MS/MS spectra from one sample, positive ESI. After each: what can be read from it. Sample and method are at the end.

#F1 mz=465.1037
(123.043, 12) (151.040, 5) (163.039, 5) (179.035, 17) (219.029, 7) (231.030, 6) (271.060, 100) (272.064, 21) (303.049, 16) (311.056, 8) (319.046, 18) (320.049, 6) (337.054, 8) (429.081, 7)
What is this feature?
The ion is C21H21O12+. tR 108 s.
Assigned peaks: 123.043 C7H7O2+; 151.040 C8H7O3+; 163.039 C9H7O3+; 179.035 C9H7O4+; 219.029 C11H7O5+; 271.060 C15H11O5+; 303.049 C15H11O7+; 311.056 C17H11O6+; 319.046 C15H11O8+; 429.081 C21H17O10+

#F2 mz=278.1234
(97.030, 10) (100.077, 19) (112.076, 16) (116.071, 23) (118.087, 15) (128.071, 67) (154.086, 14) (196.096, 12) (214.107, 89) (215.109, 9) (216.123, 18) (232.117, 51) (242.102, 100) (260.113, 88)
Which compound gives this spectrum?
Likely formula C11H19NO7 ([M+H]+, ion C11H20NO7+). Likely class: Carboxylic acids and derivatives. tR 17 s.
Assigned peaks: 112.076 C6H10NO+; 116.071 C5H10NO2+; 118.087 C5H12NO2+; 128.071 C6H10NO2+; 154.086 C8H12NO2+; 196.096 C10H14NO3+; 214.107 C10H16NO4+; 216.123 C10H18NO4+; 232.117 C10H18NO5+; 242.102 C11H16NO5+; 260.113 C11H18NO6+
Possible structures for C11H19NO7 [M+H]+ (probability): O=C(CN1CCCC1C(=O)O)C(O)C(O)C(O)CO (25%); O=C(O)C1CCCN1CC1(O)OCC(O)C(O)C1O (12%); N-(1-Deoxy-1-fructosyl)proline, O=C(O)C1CCCN1CC1(O)OC(CO)C(O)C1O (7%); O=C(O)C1CCCN1C1C(O)OC(CO)C(O)C1O (5%); other (51%)

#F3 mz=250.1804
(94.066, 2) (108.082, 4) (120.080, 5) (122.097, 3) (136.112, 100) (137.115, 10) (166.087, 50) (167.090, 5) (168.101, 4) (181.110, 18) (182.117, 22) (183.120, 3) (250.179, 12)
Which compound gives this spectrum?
Likely formula C15H23NO2 ([M+H]+, ion C15H24NO2+). Likely class: Carboxylic acids and derivatives. tR 248 s.
Assigned peaks: 120.080 C8H10N+; 136.112 C9H14N+; 166.087 C9H12NO2+; 181.110 C10H15NO2+•; 182.117 C10H16NO2+; 250.179 precursor

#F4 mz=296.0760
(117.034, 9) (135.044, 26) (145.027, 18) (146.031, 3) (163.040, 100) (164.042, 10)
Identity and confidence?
The ion is C13H14NO7+. Likely class: Carboxylic acids and derivatives. tR 82 s.
Assigned peaks: 117.034 C8H5O+; 135.044 C8H7O2+; 163.040 C9H7O3+

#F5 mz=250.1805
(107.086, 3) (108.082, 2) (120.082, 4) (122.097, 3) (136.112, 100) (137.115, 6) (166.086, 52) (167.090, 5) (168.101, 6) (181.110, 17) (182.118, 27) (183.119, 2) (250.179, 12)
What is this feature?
Likely formula C15H23NO2 ([M+H]+, ion C15H24NO2+). Likely class: Carboxylic acids and derivatives. tR 235 s.
Assigned peaks: 120.082 C8H10N+; 136.112 C9H14N+; 166.086 C9H12NO2+; 168.101 C9H14NO2+; 181.110 C10H15NO2+•; 182.118 C10H16NO2+; 250.179 precursor

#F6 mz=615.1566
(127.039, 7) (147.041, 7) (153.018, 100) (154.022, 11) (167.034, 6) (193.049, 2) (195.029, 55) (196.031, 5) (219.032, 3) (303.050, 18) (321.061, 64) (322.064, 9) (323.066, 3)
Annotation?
The ion is C26H31O17+. Likely class: Flavonoids. tR 94 s.
Assigned peaks: 127.039 C6H7O3+; 153.018 C7H5O4+; 167.034 C8H7O4+; 195.029 C9H7O5+; 303.050 C15H11O7+; 321.061 C15H13O8+

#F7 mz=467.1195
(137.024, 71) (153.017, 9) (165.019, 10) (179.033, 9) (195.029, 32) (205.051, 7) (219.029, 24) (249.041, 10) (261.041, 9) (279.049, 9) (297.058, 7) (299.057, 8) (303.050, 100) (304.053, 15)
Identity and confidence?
Likely formula C21H22O12 ([M+H]+, ion C21H23O12+). tR 175 s.
Assigned peaks: 137.024 C7H5O3+; 165.019 C8H5O4+; 179.033 C9H7O4+; 195.029 C9H7O5+; 219.029 C11H7O5+; 303.050 C15H11O7+

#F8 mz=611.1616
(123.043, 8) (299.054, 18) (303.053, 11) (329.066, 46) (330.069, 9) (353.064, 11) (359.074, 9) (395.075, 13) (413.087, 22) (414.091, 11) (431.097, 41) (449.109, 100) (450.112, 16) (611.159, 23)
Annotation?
The ion is C27H31O16+. Likely class: Flavonoids. tR 198 s.
Assigned peaks: 123.043 C7H7O2+; 299.054 C16H11O6+; 329.066 C17H13O7+; 413.087 C21H17O9+; 431.097 C21H19O10+; 449.109 C21H21O11+; 611.159 precursor

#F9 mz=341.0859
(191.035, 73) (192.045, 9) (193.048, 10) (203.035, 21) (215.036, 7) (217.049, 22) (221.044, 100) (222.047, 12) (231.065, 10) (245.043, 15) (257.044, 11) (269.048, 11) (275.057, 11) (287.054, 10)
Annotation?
Likely formula C15H16O9 ([M+H]+, ion C15H17O9+). tR 62 s.
Assigned peaks: 191.035 C10H7O4+; 203.035 C11H7O4+; 217.049 C12H9O4+; 221.044 C11H9O5+; 231.065 C13H11O4+; 257.044 C14H9O5+
Possible structures for C15H16O9 [M+H]+ (probability): O=c1ccoc2cc(O)c(C3OC(CO)C(O)C(O)C3O)c(O)c12 (7%); O=c1ccoc2c(C3OC(CO)C(O)C(O)C3O)c(O)cc(O)c12 (4%); 6-c-beta-d-glucopyranosyl-5,7-dihydroxycoumarin, O=c1ccc2c(O)c(C3OC(CO)C(O)C(O)C3O)c(O)cc2o1 (4%); other (85%)

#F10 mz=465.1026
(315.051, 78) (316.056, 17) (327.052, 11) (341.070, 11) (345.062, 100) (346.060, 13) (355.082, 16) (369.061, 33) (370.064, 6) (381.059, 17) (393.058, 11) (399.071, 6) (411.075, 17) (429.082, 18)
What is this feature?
The ion is C21H21O12+. Likely class: Flavonoids. tR 198 s.
Assigned peaks: 315.051 C16H11O7+; 345.062 C17H13O8+; 355.082 C19H15O7+; 369.061 C19H13O8+; 399.071 C20H15O9+; 429.082 C21H17O10+

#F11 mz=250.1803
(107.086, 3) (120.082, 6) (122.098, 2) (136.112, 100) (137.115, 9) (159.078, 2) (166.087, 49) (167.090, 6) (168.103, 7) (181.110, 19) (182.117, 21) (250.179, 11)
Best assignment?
Likely formula C15H23NO2 ([M+H]+, ion C15H24NO2+). Likely class: Carboxylic acids and derivatives. tR 229 s.
Assigned peaks: 120.082 C8H10N+; 136.112 C9H14N+; 166.087 C9H12NO2+; 168.103 C9H14NO2+; 181.110 C10H15NO2+•; 182.117 C10H16NO2+; 250.179 precursor

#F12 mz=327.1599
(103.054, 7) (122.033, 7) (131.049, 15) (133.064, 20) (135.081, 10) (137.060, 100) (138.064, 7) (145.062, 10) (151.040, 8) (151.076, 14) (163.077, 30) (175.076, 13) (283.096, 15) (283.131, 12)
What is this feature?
The ion is C20H23O4+. tR 253 s.
Assigned peaks: 103.054 C8H7+; 131.049 C9H7O+; 133.064 C9H9O+; 135.081 C9H11O+; 137.060 C8H9O2+; 151.076 C9H11O2+; 175.076 C11H11O2+; 283.096 C17H15O4+
Possible structures (probability): Secoisolariciresinol, COc1cc(CC(CO)C(CO)Cc2ccc(O)c(OC)c2)ccc1O as [M+H-2H2O]+ (30%); COc1ccc2c(c1)CC(C1COc3ccc(OC)cc3C1)CO2 as [M+H]+ (3%); other (67%)

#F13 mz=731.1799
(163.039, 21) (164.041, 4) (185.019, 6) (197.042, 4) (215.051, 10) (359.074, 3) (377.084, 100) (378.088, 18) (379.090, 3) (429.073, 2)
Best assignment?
The ion is C32H36NaO18+. Likely class: Organooxygen compounds. tR 54 s.
Assigned peaks: 163.039 C9H7O3+; 197.042 C7H10NaO5+; 377.084 C16H18NaO9+

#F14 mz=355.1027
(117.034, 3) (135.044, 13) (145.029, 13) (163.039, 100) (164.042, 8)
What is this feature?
[M+H]+ of Chlorogenic Acid (C16H18O9); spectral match. O=C(C=Cc1ccc(O)c(O)c1)OC1CC(O)(C(=O)O)CC(O)C1O Ambiguous: Cryptochlorogenic acid (O=C(C=Cc1ccc(O)c(O)c1)OC1C(O)CC(O)(C(=O)O)CC1O) fits too. Belongs to Organic oxygen compounds > Organooxygen compounds. tR 127 s.
Assigned peaks: 117.034 C8H5O+; 135.044 C8H7O2+; 145.029 C9H5O2+; 163.039 C9H7O3+

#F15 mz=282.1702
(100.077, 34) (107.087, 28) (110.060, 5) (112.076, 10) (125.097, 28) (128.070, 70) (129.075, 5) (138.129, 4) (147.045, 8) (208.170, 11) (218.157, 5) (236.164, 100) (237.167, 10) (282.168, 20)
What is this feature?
Likely formula C15H23NO4 ([M+H]+, ion C15H24NO4+). tR 205 s.
Assigned peaks: 100.077 C5H10NO+; 107.087 C8H11+; 110.060 C6H8NO+; 112.076 C6H10NO+; 125.097 C8H13O+; 128.070 C6H10NO2+; 147.045 C9H7O2+; 208.170 C13H22NO+; 236.164 C14H22NO2+; 282.168 precursor
Possible structures for C15H23NO4 [M+H]+ (probability): Cycloheximide, CC1CC(C)C(=O)C(C(O)CC2CC(=O)NC(=O)C2)C1 (16%); other (84%)

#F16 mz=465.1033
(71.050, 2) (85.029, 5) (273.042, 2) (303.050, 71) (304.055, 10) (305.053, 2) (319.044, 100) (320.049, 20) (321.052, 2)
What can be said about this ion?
The ion is C21H21O12+. Likely class: Flavonoids. tR 225 s.
Assigned peaks: 85.029 C4H5O2+; 303.050 C15H11O7+; 319.044 C15H11O8+

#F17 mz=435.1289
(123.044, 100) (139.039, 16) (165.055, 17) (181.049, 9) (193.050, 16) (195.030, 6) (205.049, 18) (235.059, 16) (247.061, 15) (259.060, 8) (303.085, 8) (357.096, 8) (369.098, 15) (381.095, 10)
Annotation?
The ion is C21H23O10+. tR 218 s.
Assigned peaks: 123.044 C7H7O2+; 139.039 C7H7O3+; 165.055 C9H9O3+; 181.049 C9H9O4+; 193.050 C10H9O4+; 195.030 C9H7O5+; 205.049 C11H9O4+; 247.061 C13H11O5+; 259.060 C14H11O5+; 357.096 C19H17O7+; 369.098 C20H17O7+
Possible structures for C21H24O11 [M+H-H2O]+ (probability): Catechin 6-C-glucoside, OCC1OC(c2c(O)cc3c(c2O)CC(O)C(c2ccc(O)c(O)c2)O3)C(O)C(O)C1O (11%); epicatechin 8-C-beta-D-glucopyranoside, OCC1OC(c2c(O)cc(O)c3c2OC(c2ccc(O)c(O)c2)C(O)C3)C(O)C(O)C1O (6%); Aspalathin, O=C(CCc1ccc(O)c(O)c1)c1c(O)cc(O)c(C2OC(CO)C(O)C(O)C2O)c1O (5%); O=C(Cc1ccc(O)c(O)c1)Cc1c(O)cc(O)c(C2OC(CO)C(O)C(O)C2O)c1O (3%); other (75%)

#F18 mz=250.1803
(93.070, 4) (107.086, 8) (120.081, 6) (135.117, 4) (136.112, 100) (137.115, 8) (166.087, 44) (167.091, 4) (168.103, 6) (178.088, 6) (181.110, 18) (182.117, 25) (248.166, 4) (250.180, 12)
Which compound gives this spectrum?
Likely formula C15H23NO2 ([M+H]+, ion C15H24NO2+). Likely class: Carboxylic acids and derivatives. tR 228 s.
Assigned peaks: 93.070 C7H9+; 107.086 C8H11+; 120.081 C8H10N+; 136.112 C9H14N+; 166.087 C9H12NO2+; 168.103 C9H14NO2+; 181.110 C10H15NO2+•; 182.117 C10H16NO2+; 250.180 precursor

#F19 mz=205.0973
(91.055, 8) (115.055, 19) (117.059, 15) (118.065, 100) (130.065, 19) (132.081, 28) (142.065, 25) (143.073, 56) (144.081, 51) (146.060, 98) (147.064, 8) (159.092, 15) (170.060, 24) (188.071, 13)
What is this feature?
C11H12N2O2, seen as [M+H]+. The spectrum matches Tryptophan, NC(Cc1c[nH]c2ccccc12)C(=O)O (MSI level 2). No standard was run, so an isomer is possible. (Indoles and derivatives). tR 57 s.
Assigned peaks: 91.055 C7H7+; 115.055 C9H7+; 118.065 C8H8N+ (*c1c[nH]c2ccccc12); 130.065 C9H8N+ indolylmethyl (quinolinium); 132.081 C9H10N+ (*Cc1c[nH]c2ccccc12); 142.065 C10H8N+; 143.073 C10H9N+•; 144.081 C10H10N+; 146.060 C9H8NO+; 159.092 C10H11N2+ tryptophan immonium; 170.060 C11H8NO+; 188.071 C11H10NO2+

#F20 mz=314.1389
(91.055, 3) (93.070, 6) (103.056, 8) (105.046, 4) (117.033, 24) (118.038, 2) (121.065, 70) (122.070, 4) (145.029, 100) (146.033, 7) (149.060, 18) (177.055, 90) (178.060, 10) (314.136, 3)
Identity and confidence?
[M+H]+ of feruloyltyramine (C18H19NO4); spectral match. COc1cc(C=CC(=O)NCCc2ccc(O)cc2)ccc1O. Compound class: Benzenoids > Phenols. tR 257 s.
Assigned peaks: 91.055 C7H7+ benzyl/tropylium; 93.070 C7H9+; 117.033 C8H5O+; 121.065 C8H9O+ (*CCc1ccc(O)cc1); 145.029 C9H5O2+; 149.060 C9H9O2+ (*C=Cc1ccc(O)c(OC)c1); 177.055 C10H9O3+ feruloyl acylium; 314.136 precursor

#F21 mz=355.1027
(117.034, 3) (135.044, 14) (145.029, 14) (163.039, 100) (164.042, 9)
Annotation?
Chlorogenic Acid, C16H18O9, [M+H]+, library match (level 2). SMILES O=C(C=Cc1ccc(O)c(O)c1)OC1CC(O)(C(=O)O)CC(O)C1O The spectrum does not separate it from Cryptochlorogenic acid (O=C(C=Cc1ccc(O)c(O)c1)OC1C(O)CC(O)(C(=O)O)CC1O). Class: Organic oxygen compounds > Organooxygen compounds. tR 54 s.
Assigned peaks: 117.034 C8H5O+; 135.044 C8H7O2+; 145.029 C9H5O2+; 163.039 C9H7O3+

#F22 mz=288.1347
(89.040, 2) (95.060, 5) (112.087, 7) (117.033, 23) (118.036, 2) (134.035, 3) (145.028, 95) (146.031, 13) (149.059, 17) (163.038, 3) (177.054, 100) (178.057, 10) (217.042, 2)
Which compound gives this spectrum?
The ion is C15H18N3O3+. tR 145 s.
Assigned peaks: 95.060 C5H7N2+; 112.087 C5H10N3+; 117.033 C8H5O+; 145.028 C9H5O2+; 149.059 C9H9O2+; 177.054 C10H9O3+

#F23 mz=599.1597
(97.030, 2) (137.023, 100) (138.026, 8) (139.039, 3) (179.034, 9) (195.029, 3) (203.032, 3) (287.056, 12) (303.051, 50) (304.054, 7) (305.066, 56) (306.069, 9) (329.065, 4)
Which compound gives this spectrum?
Likely formula C26H30O16 ([M+H]+, ion C26H31O16+). tR 180 s.
Assigned peaks: 137.023 C7H5O3+; 179.034 C9H7O4+; 287.056 C15H11O6+; 303.051 C15H11O7+; 305.066 C15H13O7+; 329.065 C17H13O7+

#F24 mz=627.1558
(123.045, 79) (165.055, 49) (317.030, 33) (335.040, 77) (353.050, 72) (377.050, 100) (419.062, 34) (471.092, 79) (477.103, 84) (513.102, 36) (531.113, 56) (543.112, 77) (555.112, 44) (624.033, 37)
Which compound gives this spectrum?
Likely formula C27H30O17 ([M+H]+, ion C27H31O17+). tR 194 s.
Assigned peaks: 123.045 C7H7O2+; 165.055 C9H9O3+; 317.030 C15H9O8+; 335.040 C15H11O9+; 353.050 C15H13O10+; 377.050 C17H13O10+; 419.062 C19H15O11+; 477.103 C22H21O12+; 513.102 C25H21O12+; 531.113 C25H23O13+; 543.112 C26H23O13+; 555.112 C27H23O13+

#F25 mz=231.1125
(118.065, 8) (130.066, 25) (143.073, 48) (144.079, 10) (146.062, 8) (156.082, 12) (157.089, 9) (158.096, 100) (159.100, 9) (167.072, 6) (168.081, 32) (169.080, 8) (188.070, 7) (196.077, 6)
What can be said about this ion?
[M+H]+, C13H14N2O2, CC1NC(C(=O)O)Cc2c1[nH]c1ccccc21, Tetrahydroharman-3-carboxylic acid [level 2]. Belongs to Harmala alkaloids. tR 113 s.
Assigned peaks: 118.065 C8H8N+; 143.073 C10H9N+•; 156.082 C11H10N+; 158.096 C11H12N+; 168.081 C12H10N+

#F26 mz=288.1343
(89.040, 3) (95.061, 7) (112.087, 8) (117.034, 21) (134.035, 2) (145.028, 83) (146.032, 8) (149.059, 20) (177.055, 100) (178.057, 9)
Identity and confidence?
The ion is C15H18N3O3+. tR 147 s.
Assigned peaks: 95.061 C5H7N2+; 112.087 C5H10N3+; 117.034 C8H5O+; 145.028 C9H5O2+; 149.059 C9H9O2+; 177.055 C10H9O3+

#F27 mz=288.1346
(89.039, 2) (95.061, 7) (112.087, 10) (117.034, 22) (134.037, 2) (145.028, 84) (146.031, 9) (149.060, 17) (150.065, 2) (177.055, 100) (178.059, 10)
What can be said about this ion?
The ion is C15H18N3O3+. tR 150 s.
Assigned peaks: 95.061 C5H7N2+; 112.087 C5H10N3+; 117.034 C8H5O+; 145.028 C9H5O2+; 149.060 C9H9O2+; 177.055 C10H9O3+

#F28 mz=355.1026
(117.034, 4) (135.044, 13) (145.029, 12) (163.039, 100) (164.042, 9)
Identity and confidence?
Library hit: Chlorogenic Acid; C16H18O9; [M+H]+; O=C(C=Cc1ccc(O)c(O)c1)OC1CC(O)(C(=O)O)CC(O)C1O. Ambiguous: Cryptochlorogenic acid (O=C(C=Cc1ccc(O)c(O)c1)OC1C(O)CC(O)(C(=O)O)CC1O) fits too. Compound class: Organic oxygen compounds / Organooxygen compounds. tR 132 s.
Assigned peaks: 117.034 C8H5O+; 135.044 C8H7O2+; 145.029 C9H5O2+; 163.039 C9H7O3+

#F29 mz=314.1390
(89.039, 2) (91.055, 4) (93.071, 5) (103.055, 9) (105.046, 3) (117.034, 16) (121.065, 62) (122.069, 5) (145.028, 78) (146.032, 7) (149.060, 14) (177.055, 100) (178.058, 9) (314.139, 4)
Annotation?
Neutral formula C18H19NO4 ([M+H]+); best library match feruloyltyramine, SMILES COc1cc(C=CC(=O)NCCc2ccc(O)cc2)ccc1O. Regioisomers cannot be ruled out by MS2. Belongs to Benzenoids > Phenols. tR 255 s.
Assigned peaks: 89.039 C7H5+; 91.055 C7H7+ benzyl/tropylium; 93.071 C7H9+; 103.055 C8H7+; 117.034 C8H5O+; 121.065 C8H9O+ (*CCc1ccc(O)cc1); 145.028 C9H5O2+; 149.060 C9H9O2+ (*C=Cc1ccc(O)c(OC)c1); 177.055 C10H9O3+ feruloyl acylium; 314.139 precursor

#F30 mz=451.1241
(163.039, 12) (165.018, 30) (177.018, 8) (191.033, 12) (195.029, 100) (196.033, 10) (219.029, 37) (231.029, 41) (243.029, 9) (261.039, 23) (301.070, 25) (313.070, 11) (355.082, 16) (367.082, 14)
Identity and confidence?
Level 2: 2-(3,4-dihydroxyphenyl)-5,7-dihydroxy-6-[3,4,5-trihydroxy-6-(hydroxymethyl)oxan-2-yl]-2,3-dihydrochromen-4-one | C21H22O11 | [M+H]+ | O=C1CC(c2ccc(O)c(O)c2)Oc2cc(O)c(C3OC(CO)C(O)C(O)C3O)c(O)c21. Belongs to Phenylpropanoids and polyketides / Flavonoids. tR 193 s.
Assigned peaks: 163.039 C9H7O3+; 165.018 C8H5O4+; 177.018 C9H5O4+; 191.033 C10H7O4+; 195.029 C9H7O5+; 219.029 C11H7O5+; 231.029 C12H7O5+; 243.029 C13H7O5+; 261.039 C13H9O6+; 301.070 C16H13O6+; 313.070 C17H13O6+; 355.082 C19H15O7+; 367.082 C20H15O7+

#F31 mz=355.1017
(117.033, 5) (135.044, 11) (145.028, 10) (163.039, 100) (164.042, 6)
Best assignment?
Chlorogenic Acid, C16H18O9, [M+H]+, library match (level 2). SMILES O=C(C=Cc1ccc(O)c(O)c1)OC1CC(O)(C(=O)O)CC(O)C1O Could also be Cryptochlorogenic acid (O=C(C=Cc1ccc(O)c(O)c1)OC1C(O)CC(O)(C(=O)O)CC1O). Class: Organooxygen compounds. tR 126 s.
Assigned peaks: 117.033 C8H5O+; 135.044 C8H7O2+; 145.028 C9H5O2+; 163.039 C9H7O3+

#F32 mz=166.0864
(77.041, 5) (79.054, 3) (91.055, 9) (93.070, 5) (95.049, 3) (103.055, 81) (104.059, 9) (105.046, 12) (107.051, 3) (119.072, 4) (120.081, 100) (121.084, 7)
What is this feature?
Level 2: Phenylalanine | C9H11NO2 | [M+H]+ | NC(Cc1ccccc1)C(=O)O Regioisomers cannot be ruled out by MS2. Compound class: Organic acids and derivatives / Carboxylic acids and derivatives. tR 32 s.
Assigned peaks: 79.054 C6H7+ (*c1ccccc1); 91.055 C7H7+ benzyl/tropylium; 93.070 C7H9+ (*Cc1ccccc1); 95.049 C6H7O+; 103.055 C8H7+; 120.081 C8H10N+ phenylalanine immonium

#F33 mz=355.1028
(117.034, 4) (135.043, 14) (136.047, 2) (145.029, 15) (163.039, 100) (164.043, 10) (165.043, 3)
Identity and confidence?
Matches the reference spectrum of Chlorogenic Acid. Formula C16H18O9, ion [M+H]+, structure O=C(C=Cc1ccc(O)c(O)c1)OC1CC(O)(C(=O)O)CC(O)C1O. Ambiguous: Cryptochlorogenic acid (O=C(C=Cc1ccc(O)c(O)c1)OC1C(O)CC(O)(C(=O)O)CC1O) fits too. Belongs to Organooxygen compounds. tR 125 s.
Assigned peaks: 117.034 C8H5O+; 145.029 C9H5O2+; 163.039 C9H7O3+

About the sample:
Source given for the study: food metagenome
MS platform: maXis
Extract: ethanol-water (19:1)
Method: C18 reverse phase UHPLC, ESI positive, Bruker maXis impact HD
Material: Tea_herbal
Setting: solid material, frozen
Food category: food_source_plant
Data set: GFOP - Food - Beverage - Data set 1
MassIVE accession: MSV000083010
